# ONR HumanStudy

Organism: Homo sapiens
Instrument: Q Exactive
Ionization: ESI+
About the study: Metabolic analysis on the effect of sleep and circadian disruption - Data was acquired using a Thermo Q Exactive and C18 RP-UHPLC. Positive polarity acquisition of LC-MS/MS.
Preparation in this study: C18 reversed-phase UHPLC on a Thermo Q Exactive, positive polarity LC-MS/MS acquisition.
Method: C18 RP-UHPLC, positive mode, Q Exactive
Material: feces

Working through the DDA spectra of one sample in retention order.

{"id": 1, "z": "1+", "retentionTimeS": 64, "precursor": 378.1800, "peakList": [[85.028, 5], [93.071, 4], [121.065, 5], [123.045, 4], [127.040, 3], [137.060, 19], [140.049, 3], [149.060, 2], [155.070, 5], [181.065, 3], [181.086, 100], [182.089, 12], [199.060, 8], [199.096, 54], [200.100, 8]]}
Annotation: Not annotated.

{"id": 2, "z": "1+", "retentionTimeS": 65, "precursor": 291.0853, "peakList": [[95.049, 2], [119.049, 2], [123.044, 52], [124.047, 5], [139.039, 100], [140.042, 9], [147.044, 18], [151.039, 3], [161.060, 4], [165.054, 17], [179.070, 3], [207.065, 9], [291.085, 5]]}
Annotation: Level 2: epicatechin | C15H14O6 | [M+H]+ | Oc1cc(O)c2c(c1)OC(c1ccc(O)c(O)c1)C(O)C2 The isomer 3`,4,4`,5,7-Pentahydroxyflavan (Oc1cc(O)c2c(c1)OC(c1ccc(O)c(O)c1)CC2O) fits about as well. Class: Flavonoids.
Peaks:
  m/z 95.049 C6H7O+ (C9H8O5 lost)
  m/z 119.049 C8H7O+ (C7H8O5 lost)
  m/z 123.044 C7H7O2+ (C8H8O4 lost)
  m/z 139.039 C7H7O3+ (C8H8O3 lost)
  m/z 147.044 C9H7O2+ (C6H8O4 lost)
  m/z 151.039 C8H7O3+ (C7H8O3 lost)
  m/z 161.060 C10H9O2+ (C5H6O4 lost)
  m/z 165.054 C9H9O3+ (C6H6O3 lost)
  m/z 179.070 C10H11O3+ (C5H4O3 lost)
  m/z 207.065 C11H11O4+ (C4H4O2 lost)
  m/z 291.085 precursor

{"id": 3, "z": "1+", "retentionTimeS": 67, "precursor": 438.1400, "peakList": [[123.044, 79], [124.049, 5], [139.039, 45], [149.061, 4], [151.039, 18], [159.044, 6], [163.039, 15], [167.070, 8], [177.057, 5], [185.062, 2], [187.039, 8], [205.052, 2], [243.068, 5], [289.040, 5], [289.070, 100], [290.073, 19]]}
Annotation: Likely formula C20H20O10 ([M+NH4]+, ion C20H24NO10+). Class: Flavonoids.
Peaks:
  m/z 123.044 C7H7O2+
  m/z 139.039 C7H7O3+
  m/z 151.039 C8H7O3+
  m/z 159.044 C10H7O2+
  m/z 163.039 C9H7O3+
  m/z 167.070 C9H11O3+
  m/z 187.039 C11H7O3+
  m/z 289.070 C15H13O6+ (C5H11NO4 lost)

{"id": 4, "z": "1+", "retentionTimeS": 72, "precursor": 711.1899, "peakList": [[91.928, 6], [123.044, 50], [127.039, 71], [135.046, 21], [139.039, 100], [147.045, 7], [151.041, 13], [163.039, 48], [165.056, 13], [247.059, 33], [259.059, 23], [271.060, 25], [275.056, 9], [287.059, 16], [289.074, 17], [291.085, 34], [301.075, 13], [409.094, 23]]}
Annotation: Likely formula C35H34O16 ([M+H]+, ion C35H35O16+). Class: Flavonoids.
Peaks:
  m/z 123.044 C7H7O2+
  m/z 127.039 C6H7O3+
  m/z 139.039 C7H7O3+
  m/z 163.039 C9H7O3+
  m/z 247.059 C13H11O5+
  m/z 259.059 C14H11O5+
  m/z 271.060 C15H11O5+
  m/z 275.056 C14H11O6+
  m/z 287.059 C8H15O11+
  m/z 289.074 C8H17O11+
  m/z 291.085 C15H15O6+
  m/z 301.075 C9H17O11+
  m/z 409.094 C22H17O8+
Ranked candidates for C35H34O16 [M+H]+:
  Oc1cc(O)c2c(c1)OC(c1ccc(O)c(O)c1)C(OC1OCC(O)C(O)C1O)C2c1c(O)cc(O)c2c1OC(c1ccc(O)c(O)c1)C(O)C2 (in silico) 16%
  Oc1cc(O)c2c(c1)OC(c1ccc(O)c(O)c1)C(O)C2c1c(OC2OCC(O)C(O)C2O)cc(O)c2c1OC(c1ccc(O)c(O)c1)C(O)C2 6%
  none of these 78%

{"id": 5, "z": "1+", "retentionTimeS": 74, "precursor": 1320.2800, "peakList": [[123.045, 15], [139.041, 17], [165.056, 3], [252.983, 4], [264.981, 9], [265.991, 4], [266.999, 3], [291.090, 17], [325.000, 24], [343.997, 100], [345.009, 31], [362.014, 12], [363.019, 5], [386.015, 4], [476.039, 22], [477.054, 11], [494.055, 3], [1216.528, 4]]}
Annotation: Unassigned.

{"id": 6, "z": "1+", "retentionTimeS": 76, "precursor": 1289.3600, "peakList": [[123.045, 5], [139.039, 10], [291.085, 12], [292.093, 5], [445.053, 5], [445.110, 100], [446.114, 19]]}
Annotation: No annotation.

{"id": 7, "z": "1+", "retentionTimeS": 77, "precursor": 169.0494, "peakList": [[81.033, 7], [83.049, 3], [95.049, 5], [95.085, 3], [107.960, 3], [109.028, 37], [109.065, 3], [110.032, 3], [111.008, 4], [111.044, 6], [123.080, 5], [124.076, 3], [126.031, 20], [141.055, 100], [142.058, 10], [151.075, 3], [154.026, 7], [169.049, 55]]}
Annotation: Ion formula C8H9O4+; adduct and structure open.
Peaks:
  m/z 81.033 C5H5O+ (C3H4O3 lost)
  m/z 95.049 C6H7O+ (C2H2O3 lost)
  m/z 109.028 C6H5O2+ (C2H4O2 lost)
  m/z 111.044 C6H7O2+ (C2H2O2 lost)
  m/z 126.031 C6H6O3+•
  m/z 141.055 C7H9O3+ (CO lost)
  m/z 169.049 precursor

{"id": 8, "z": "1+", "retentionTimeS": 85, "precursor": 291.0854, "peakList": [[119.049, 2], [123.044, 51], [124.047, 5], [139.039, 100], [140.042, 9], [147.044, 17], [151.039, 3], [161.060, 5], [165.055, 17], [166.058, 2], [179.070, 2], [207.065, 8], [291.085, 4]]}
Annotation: epicatechin, C15H14O6, [M+H]+, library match (level 2). SMILES Oc1cc(O)c2c(c1)OC(c1ccc(O)c(O)c1)C(O)C2 Ambiguous: 3`,4,4`,5,7-Pentahydroxyflavan (Oc1cc(O)c2c(c1)OC(c1ccc(O)c(O)c1)CC2O) fits too. Class: Flavonoids.
Peaks:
  m/z 119.049 C8H7O+ (C7H8O5 lost)
  m/z 123.044 C7H7O2+ (C8H8O4 lost)
  m/z 139.039 C7H7O3+ (C8H8O3 lost)
  m/z 147.044 C9H7O2+ (C6H8O4 lost)
  m/z 151.039 C8H7O3+ (C7H8O3 lost)
  m/z 161.060 C10H9O2+ (C5H6O4 lost)
  m/z 165.055 C9H9O3+ (C6H6O3 lost)
  m/z 179.070 C10H11O3+ (C5H4O3 lost)
  m/z 207.065 C11H11O4+ (C4H4O2 lost)
  m/z 291.085 precursor
